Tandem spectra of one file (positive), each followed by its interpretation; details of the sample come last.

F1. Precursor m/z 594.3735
83.086[8%] C6H11+ / 95.085[14%] C7H11+ / 109.101[28%] C8H13+ / 124.006[25%] / 126.002[15%] / 184.073[45%] C5H15NO4P+ / 334.240[33%] / 335.243[59%] C17H35O6+ / 336.238[100%] C16H34NO6+ / 353.253[23%] / 354.249[34%] / 453.355[36%] C27H49O5+ / 558.437[21%] / 576.451[11%]
Assignment: Ion formula C29H57NO9P+; adduct and structure open. Class: Glycerophospholipids. Eluted at 1137 s.

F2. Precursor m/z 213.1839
69.070[11%] C5H9+ / 71.050[8%] C4H7O+ / 81.070[7%] C6H9+ / 83.086[7%] C6H11+ / 85.065[6%] C5H9O+ / 95.086[17%] C7H11+ / 97.101[7%] C7H13+ / 101.096[9%] C6H13O+ / 113.096[100%] C7H13O+ / 121.101[9%] / 135.117[7%] C10H15+ (loss of C3H10O2) / 177.163[15%] C13H21+ (loss of 2 H2O) / 195.174[11%] C13H23O+ (loss of H2O) / 213.184[7%] C13H25O2+ precursor
Assignment: Ion C13H25O2+, likely [M+H]+ of C13H24O2; structure open. Eluted at 1146 s.

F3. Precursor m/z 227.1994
57.070[14%] C4H9+ / 67.055[15%] C5H7+ / 69.070[19%] C5H9+ / 81.070[24%] C6H9+ / 83.086[18%] C6H11+ / 85.065[28%] C5H9O+ / 93.070[14%] C7H9+ / 95.086[42%] C7H11+ / 107.085[19%] C8H11+ / 109.101[44%] C8H13+ / 121.101[18%] C9H13+ / 135.116[25%] / 191.179[26%] C14H23+ (loss of 2 H2O) / 227.200[100%] C14H27O2+ precursor
Assignment: Ion C14H27O2+, likely [M+H]+ of C14H26O2; structure open. Eluted at 1160 s.

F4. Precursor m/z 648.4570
57.070[7%] C4H9+ / 67.054[4%] / 69.070[5%] C5H9+ / 71.086[4%] C5H11+ / 81.070[4%] C6H9+ / 83.086[4%] C6H11+ / 95.086[6%] C7H11+ / 97.101[3%] / 109.101[5%] C8H13+ / 121.101[3%] / 184.073[100%] C5H15NO4P+ / 202.074[3%] / 481.741[3%] / 507.439[44%] C32H59O4+
Assignment: Ion formula C34H67NO8P+; adduct and structure open. Class: Glycerophospholipids. Eluted at 1160 s.

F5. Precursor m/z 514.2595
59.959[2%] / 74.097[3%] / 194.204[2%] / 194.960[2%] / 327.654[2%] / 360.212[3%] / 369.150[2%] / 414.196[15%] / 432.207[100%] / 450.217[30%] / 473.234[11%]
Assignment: Not annotated. Eluted at 1165 s.

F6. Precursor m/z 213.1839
55.055[30%] C4H7+ / 57.070[57%] C4H9+ / 69.070[98%] C5H9+ / 71.086[33%] C5H11+ / 81.070[38%] C6H9+ / 83.086[87%] C6H11+ / 95.086[59%] C7H11+ / 97.101[93%] C7H13+ / 107.085[42%] C8H11+ / 121.101[55%] / 135.116[41%] C10H15+ (loss of C3H10O2) / 139.111[30%] C9H15O+ (loss of C4H10O) / 177.163[100%] C13H21+ (loss of 2 H2O) / 195.174[57%] C13H23O+ (loss of H2O)
Assignment: Ion formula C13H25O2+; adduct and structure open. Eluted at 1176 s.
Chance of each structure: 13-Hydroxytridecanoic acid, O=C(O)CCCCCCCCCCCCO as [M+H-H2O]+ (0.04); delta-Tridecalactone, CCCCCCCCC1CCCC(=O)O1 as [M+H]+ (0.04); 8-hydroxytridecanoic acid, CCCCCC(O)CCCCCCC(=O)O as [M+H-H2O]+ (0.03); not listed (0.89)

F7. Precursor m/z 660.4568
57.070[18%] C4H9+ / 69.070[16%] C5H9+ / 71.086[20%] C5H11+ / 83.086[16%] C6H11+ / 89.060[47%] / 95.086[20%] C7H11+ / 97.101[14%] C7H13+ / 109.101[18%] C8H13+ / 121.101[21%] C9H13+ / 133.086[18%] / 135.116[21%] C10H15+ / 149.132[17%] C11H17+ / 184.073[52%] C5H15NO4P+ / 519.439[100%] C33H59O4+
Assignment: Ion formula C35H67NO8P+; adduct and structure open. Eluted at 1179 s.

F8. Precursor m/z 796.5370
57.070[51%] C4H9+ / 87.044[27%] C4H7O2+ / 89.060[100%] C4H9O2+ / 121.065[14%] C8H9O+ / 131.070[3%] / 133.085[51%] C6H13O3+ / 147.080[12%] C10H11O+ / 163.111[2%] / 165.091[11%] C10H13O2+ / 177.112[8%] C8H17O4+ / 184.073[15%] C9H12O4+• / 193.122[2%] / 233.189[29%] C16H25O+ / 277.215[38%] C18H29O2+
Assignment: Ion C40H78NO14+, likely [M+NH4]+ of C40H74O14; structure open. Class: Benzene and substituted derivatives. Eluted at 1183 s.
Chance of each structure for C40H74O14 [M+NH4]+: Triton X-100.13, CC(C)(C)CC(C)(C)c1ccc(OCCOCCOCCOCCOCCOCCOCCOCCOCCOCCOCCOCCOCCO)cc1 (0.48); CCCCCCCCc1ccc(OCCOCCOCCOCCOCCOCCOCCOCCOCCOCCOCCOCCOCCO)cc1 (0.15); not listed (0.37)

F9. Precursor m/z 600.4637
57.070[3%] / 69.070[2%] / 71.086[3%] / 81.070[3%] / 83.086[4%] / 89.060[4%] / 95.086[2%] / 97.101[4%] C7H13+ / 124.006[4%] C2H6NO3S+ / 150.021[11%] C4H8NO3S+ / 250.252[76%] C17H32N+ / 264.268[8%] C18H34N+ / 332.224[100%] C17H34NO3S+ / 346.240[12%] C18H36NO3S+
Assignment: Ion formula C34H66NO5S+; adduct and structure open. Class: Fatty Acyls. Eluted at 1188 s.
Chance of each structure: Flavocristamide A, CC(C)CCCCCCCCCC=CC(O)C(CS(=O)(=O)O)NC(=O)CC(O)CCCCCCCCCCCC(C)C as [M+H-H2O]+ (0.19); CCCCCCCC=CCCCCCCCC(=O)NC(CS(=O)(=O)O)C(O)C=CCCCCCCCCCCCC as [M+H]+ (0.05); not listed (0.76)

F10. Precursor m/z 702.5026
58.066[18%] C3H8N+ / 69.070[21%] C5H9+ / 81.070[32%] C6H9+ / 83.086[28%] C6H11+ / 95.086[39%] C7H11+ / 97.101[27%] C7H13+ / 109.101[20%] C8H13+ / 121.101[26%] C9H13+ / 135.117[25%] C10H15+ / 149.131[17%] C11H17+ / 184.073[73%] C5H15NO4P+ / 237.221[29%] C16H29O+ / 547.469[45%] C35H63O4+ / 561.485[100%] C36H65O4+
Assignment: Ion formula C38H73NO8P+; adduct and structure open. Class: Glycerophospholipids. Eluted at 1191 s.

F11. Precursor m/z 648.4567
57.070[12%] C4H9+ / 71.086[5%] C5H11+ / 81.070[5%] C6H9+ / 83.085[7%] C6H11+ / 85.101[4%] / 95.086[13%] C7H11+ / 97.101[9%] C7H13+ / 109.101[10%] C8H13+ / 123.117[5%] C9H15+ / 135.116[3%] / 184.073[100%] C5H15NO4P+ / 211.205[4%] C14H27O+ / 507.440[57%] C32H59O4+ / 507.509[4%]
Assignment: Ion formula C34H67NO8P+; adduct and structure open. Class: Glycerophospholipids. Eluted at 1194 s.

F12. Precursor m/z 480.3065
62.060[15%] C2H8NO+ / 67.055[4%] / 81.070[6%] C6H9+ / 82.936[3%] / 95.086[6%] C7H11+ / 97.101[4%] / 154.971[3%] / 155.010[5%] C3H8O5P+ / 175.193[3%] / 304.083[3%] / 308.293[10%] / 339.288[100%] C21H39O3+
Assignment: Fragments are those of a lysophosphatidylethanolamine. Mass fits LPE 18:1, C23H46NO7P, as [M+H]+. Double-bond position and branching are not determined. Eluted at 1199 s.

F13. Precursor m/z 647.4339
57.070[50%] C4H9+ / 87.044[18%] C4H7O2+ / 89.060[100%] C4H9O2+ / 121.065[22%] C8H9O+ / 131.070[2%] / 133.086[47%] C6H13O3+ / 147.080[13%] C10H11O+ / 149.096[6%] C10H13O+ / 165.090[10%] C10H13O2+ / 177.112[6%] C8H17O4+ / 184.072[10%] / 233.189[33%] C16H25O+ / 277.215[30%] C18H29O2+
Assignment: Ion formula C34H63O11+; adduct and structure open. Class: Benzene and substituted derivatives. Eluted at 1199 s.

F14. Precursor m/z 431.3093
57.070[2%] / 60.045[10%] C2H6NO+ / 97.101[3%] / 106.050[40%] C3H8NO3+ / 145.060[100%] C5H9N2O3+ / 163.071[11%] C5H11N2O4+ / 187.070[2%] / 233.226[5%] C17H29+ / 251.236[11%] C17H31O+ / 280.262[25%] C18H34NO+ / 298.273[12%] C18H36NO2+ / 326.266[6%] / 395.288[11%] / 413.298[5%]
Assignment: Ion C22H43N2O6+, likely [M+H]+ of C22H42N2O6; structure open. Class: Carboxylic acids and derivatives. Eluted at 1203 s.
Chance of each structure for C22H42N2O6 [M+H]+: N-3-hydroxy-13-methyl-hexadecanoyl glycyl-serine, CC(C)CCCCCCCCCCCC(O)CC(=O)NCC(=O)NC(CO)C(=O)O (0.30); CCCCCCCCCCCCCCC(O)CC(=O)NCC(=O)NC(CO)C(=O)O (in silico) (0.03); CCCC(C)CCCCCCCCCC(O)CC(=O)NCC(=O)NC(CO)C(=O)O (0.03); not listed (0.64)

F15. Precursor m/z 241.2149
67.055[8%] C5H7+ / 69.070[11%] C5H9+ / 71.049[8%] C4H7O+ / 81.070[22%] C6H9+ / 83.086[19%] C6H11+ / 95.086[25%] C7H11+ / 97.101[11%] C7H13+ / 109.101[31%] C8H13+ / 121.101[9%] C9H13+ / 123.116[22%] C9H15+ / 135.116[12%] / 149.132[15%] / 205.194[11%] C15H25+ (loss of 2 H2O) / 241.215[100%] C15H29O2+ precursor
Assignment: Ion C15H29O2+, likely [M+H]+ of C15H28O2; structure open. Eluted at 1205 s.

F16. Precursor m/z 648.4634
57.070[43%] C4H9+ / 87.044[13%] C4H7O2+ / 89.060[100%] / 121.064[19%] C8H9O+ / 131.070[5%] C6H11O3+ / 133.085[66%] / 147.080[11%] C10H11O+ / 165.090[18%] C10H13O2+ / 177.112[13%] / 184.073[22%] C9H12O4+• / 209.116[7%] C12H17O3+ / 233.189[29%] C16H25O+ / 277.215[51%] C18H29O2+ / 507.439[13%] C32H59O4+
Assignment: Ion formula C34H66NO10+; adduct and structure open. Class: Benzene and substituted derivatives. Eluted at 1206 s.

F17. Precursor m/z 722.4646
57.070[36%] C4H9+ / 59.050[3%] / 87.044[37%] C4H7O2+ / 89.060[27%] C4H9O2+ / 103.039[100%] C4H7O3+ / 121.064[11%] C8H9O+ / 131.070[12%] C6H11O3+ / 133.085[18%] C6H13O3+ / 147.065[7%] C6H11O4+ / 147.080[6%] C10H11O+ / 165.090[10%] C10H13O2+ / 175.096[5%] C8H15O4+ / 233.189[20%] C16H25O+ / 277.215[27%] C18H29O2+
Assignment: Ion C36H68NO13+, likely [M+NH4]+ of C36H64O13; structure open. Eluted at 1206 s.
Chance of each structure for C36H64O13 [M+NH4]+: CC(C)(C)CC(C)(C)c1ccc(OCCOCCOCCOCCOCCOCCOCCOCCOCCOCCOCC(=O)O)cc1 (0.49); CCCCCCCCc1ccc(OCCOCCOCCOCCOCCOCCOCCOCCOCCOCCOCC(=O)O)cc1 (0.27); not listed (0.24)

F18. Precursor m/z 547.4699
55.055[27%] C4H7+ / 57.070[31%] C4H9+ / 67.055[56%] C5H7+ / 69.070[77%] C5H9+ / 71.086[29%] C5H11+ / 81.070[86%] C6H9+ / 83.086[64%] C6H11+ / 95.086[100%] C7H11+ / 97.101[55%] C7H13+ / 109.101[51%] C8H13+ / 121.101[56%] C9H13+ / 123.117[26%] C9H15+ / 135.116[54%] C10H15+ / 547.467[27%] C35H63O4+ precursor
Assignment: Ion formula C35H63O4+; adduct and structure open. Class: Glycerolipids. Eluted at 1209 s.

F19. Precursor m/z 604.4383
57.070[43%] C4H9+ / 87.044[17%] C4H7O2+ / 89.060[100%] / 90.063[4%] / 121.064[23%] C8H9O+ / 133.085[66%] / 147.080[9%] C10H11O+ / 165.090[21%] C10H13O2+ / 177.112[14%] / 209.116[7%] C12H17O3+ / 233.189[27%] C16H25O+ / 234.192[5%] / 277.215[41%] C18H29O2+ / 278.217[5%]
Assignment: Ion C32H62NO9+, likely [M+NH4]+ of C32H58O9; structure open. Class: Benzene and substituted derivatives. Eluted at 1210 s.
Chance of each structure for C32H58O9 [M+NH4]+: CCOCCOCCOCCOCCOCCOCCOCCOCCOc1ccc(C(C)(C)CC(C)(C)C)cc1 (in silico) (0.18); not listed (0.82)

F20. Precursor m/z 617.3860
57.071[36%] C4H9+ / 66.932[11%] / 87.044[52%] C4H7O2+ / 89.060[22%] C4H9O2+ / 103.039[100%] C4H7O3+ / 121.064[14%] C8H9O+ / 131.069[16%] C6H11O3+ / 133.085[10%] C6H13O3+ / 147.065[9%] C6H11O4+ / 147.080[7%] C10H11O+ / 165.091[10%] C10H13O2+ / 175.097[8%] C8H15O4+ / 233.189[17%] C16H25O+ / 277.214[21%]
Assignment: Ion C32H57O11+, likely [M+H]+ of C32H56O11; structure open. Class: Benzene and substituted derivatives. Eluted at 1219 s.
Chance of each structure for C32H56O11 [M+H]+: CCCCCCCCc1ccccc1OCCOCCOCCOCCOCCOCCOCCOCCOCC(=O)O (0.17); CC(C)(C)CC(C)(C)c1ccc(OCCOCCOCCOCCOCCOCCOCCOCCOCC(=O)O)cc1 (in silico) (0.15); CCCCCCCCc1ccc(OCCOCCOCCOCCOCCOCCOCCOCCOCC(=O)O)cc1 (0.10); not listed (0.58)

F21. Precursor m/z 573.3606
57.070[35%] C4H9+ / 87.044[62%] C4H7O2+ / 89.060[31%] C4H9O2+ / 103.039[100%] C4H7O3+ / 121.064[22%] C8H9O+ / 131.070[18%] C6H11O3+ / 133.085[14%] C6H13O3+ / 135.080[6%] C9H11O+ / 147.080[7%] C10H11O+ / 165.090[12%] C10H13O2+ / 175.096[5%] C8H15O4+ / 233.189[20%] C16H25O+ / 277.187[5%] / 277.215[28%] C18H29O2+
Assignment: Ion formula C30H53O10+; adduct and structure open. Eluted at 1220 s.

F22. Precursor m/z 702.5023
67.055[20%] C5H7+ / 69.070[30%] C5H9+ / 81.070[44%] C6H9+ / 83.086[29%] C6H11+ / 95.086[28%] C7H11+ / 97.101[22%] C7H13+ / 111.116[20%] C8H15+ / 121.101[30%] C9H13+ / 123.116[27%] C9H15+ / 135.116[27%] C10H15+ / 184.073[78%] C5H15NO4P+ / 237.221[28%] C16H29O+ / 547.468[45%] / 561.486[100%] C36H65O4+
Assignment: Ion formula C38H73NO8P+; adduct and structure open. Eluted at 1222 s.

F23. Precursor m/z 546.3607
57.070[33%] C4H9+ / 74.097[15%] / 87.044[55%] C4H7O2+ / 89.060[23%] C4H9O2+ / 103.039[100%] C4H7O3+ / 121.065[11%] C8H9O+ / 131.070[36%] C6H11O3+ / 133.086[17%] C6H13O3+ / 147.065[9%] C6H11O4+ / 165.091[22%] C10H13O2+ / 175.095[17%] C8H15O4+ / 179.106[9%] C11H15O2+ / 233.189[30%] C16H25O+ / 277.215[33%] C18H29O2+
Assignment: Ion C28H52NO9+, likely [M+NH4]+ of C28H48O9; structure open. Eluted at 1223 s.
Chance of each structure for C28H48O9 [M+NH4]+: CC(C)(C)CC(C)(C)c1ccc(OCCOCCOCCOCCOCCOCCOCC(=O)O)cc1 (in silico) (0.22); CCCCCCCCc1ccc(OCCOCCOCCOCCOCCOCCOCC(=O)O)cc1 (0.06); not listed (0.72)

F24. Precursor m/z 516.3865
57.070[32%] C4H9+ / 87.044[6%] C4H7O2+ / 89.060[100%] / 121.065[45%] C8H9O+ / 133.086[85%] / 147.080[7%] C10H11O+ / 165.090[64%] C10H13O2+ / 177.112[27%] / 209.116[32%] C12H17O3+ / 233.189[28%] C16H25O+ / 277.215[52%] C18H29O2+ / 359.204[40%] C18H31O7+ / 471.326[9%] / 516.389[13%] C28H54NO7+ precursor
Assignment: Ion C28H54NO7+, likely [M+NH4]+ of C28H50O7; structure open. Eluted at 1224 s.

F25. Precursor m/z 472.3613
57.070[44%] C4H9+ / 89.060[100%] / 121.065[56%] C8H9O+ / 122.068[10%] / 133.085[70%] / 165.090[61%] C10H13O2+ / 166.094[9%] / 177.112[12%] / 209.116[23%] C12H17O3+ / 233.189[20%] C16H25O+ / 234.193[11%] / 277.215[25%] / 278.218[13%] / 315.179[62%] C16H27O6+
Assignment: Ion C26H50NO6+, likely [M+NH4]+ of C26H46O6; structure open. Class: Benzene and substituted derivatives. Eluted at 1227 s.
Chance of each structure for C26H46O6 [M+NH4]+: CCOCCOCCOCCOCCOCCOc1ccc(C(C)(C)CC(C)(C)C)cc1 (0.50); not listed (0.50)

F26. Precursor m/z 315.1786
87.044[2%] / 89.060[52%] C4H9O2+ / 93.070[11%] C7H9+ / 121.065[100%] C8H9O+ / 133.085[15%] C6H13O3+ / 147.080[6%] C10H11O+ / 165.090[23%] C10H13O2+ / 315.176[7%] C16H27O6+ precursor
Assignment: Ion formula C16H27O6+; adduct and structure open. Possibly formed in the source. Co-elutes with F25, which gives this ion as a fragment: possibly formed in the source. Eluted at 1228 s.

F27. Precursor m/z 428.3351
57.070[38%] C4H9+ / 66.981[17%] / 89.060[100%] / 90.063[7%] / 121.064[58%] C8H9O+ / 122.068[13%] / 133.086[45%] / 165.090[53%] C10H13O2+ / 166.094[15%] / 177.112[6%] / 209.117[16%] C12H17O3+ / 234.192[11%] / 271.153[79%] C14H23O5+ / 277.215[6%]
Assignment: Ion C24H46NO5+, likely [M+NH4]+ of C24H42O5; structure open. Class: Benzene and substituted derivatives. Eluted at 1231 s.
Chance of each structure for C24H42O5 [M+NH4]+: CCOCCOCCOCCOCCOc1ccc(C(C)(C)CC(C)(C)C)cc1 (0.16); not listed (0.84)

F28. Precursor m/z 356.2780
57.070[71%] C4H9+ / 89.060[53%] / 121.065[73%] C8H9O+ / 133.085[33%] / 139.075[13%] C8H11O2+ / 147.080[6%] C10H11O+ / 165.090[91%] C10H13O2+ / 183.101[2%] / 209.117[6%] / 227.127[100%] C12H19O4+ / 309.899[6%]
Assignment: Ion formula C20H38NO4+; adduct and structure open. Eluted at 1234 s.

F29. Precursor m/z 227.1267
83.086[2%] / 89.060[27%] C4H9O2+ / 91.054[2%] / 93.070[17%] C7H9+ / 95.049[4%] / 121.065[100%] C8H9O+ / 133.086[3%] / 139.075[2%] / 147.080[3%] / 165.090[13%] C10H13O2+ (loss of C2H6O2)
Assignment: Tentative composition C12H19O4+. Eluted at 1234 s.

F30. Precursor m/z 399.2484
55.055[31%] C4H7+ / 57.070[100%] C4H9+ / 59.050[8%] C3H7O+ / 71.086[3%] / 83.086[44%] C6H11+ / 98.984[14%] H4O4P+ / 101.096[75%] C6H13O+ / 107.085[2%] / 125.000[8%] C2H6O4P+ / 143.010[28%] C2H8O5P+ / 145.060[5%] / 199.072[88%] C6H16O5P+ / 266.247[2%] / 299.161[9%] C12H28O6P+
Assignment: C18H39O7P, seen as [M+H]+. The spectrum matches Tri(butoxyethyl)phosphate, CCCCOCCOP(=O)(OCCOCCCC)OCCOCCCC (MSI level 2). Compound class: Organic acids and derivatives > Organic phosphoric acids and derivatives. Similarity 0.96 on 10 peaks. Eluted at 1236 s.

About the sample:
Organism: Loktanella acticola
Instrument: Q Exactive Plus
Preparation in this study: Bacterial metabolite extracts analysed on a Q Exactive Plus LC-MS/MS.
Setting: Wadden Sea isolate
Material: bacterial metabolite extract
Title: microbeMASST submission MPI Bremen
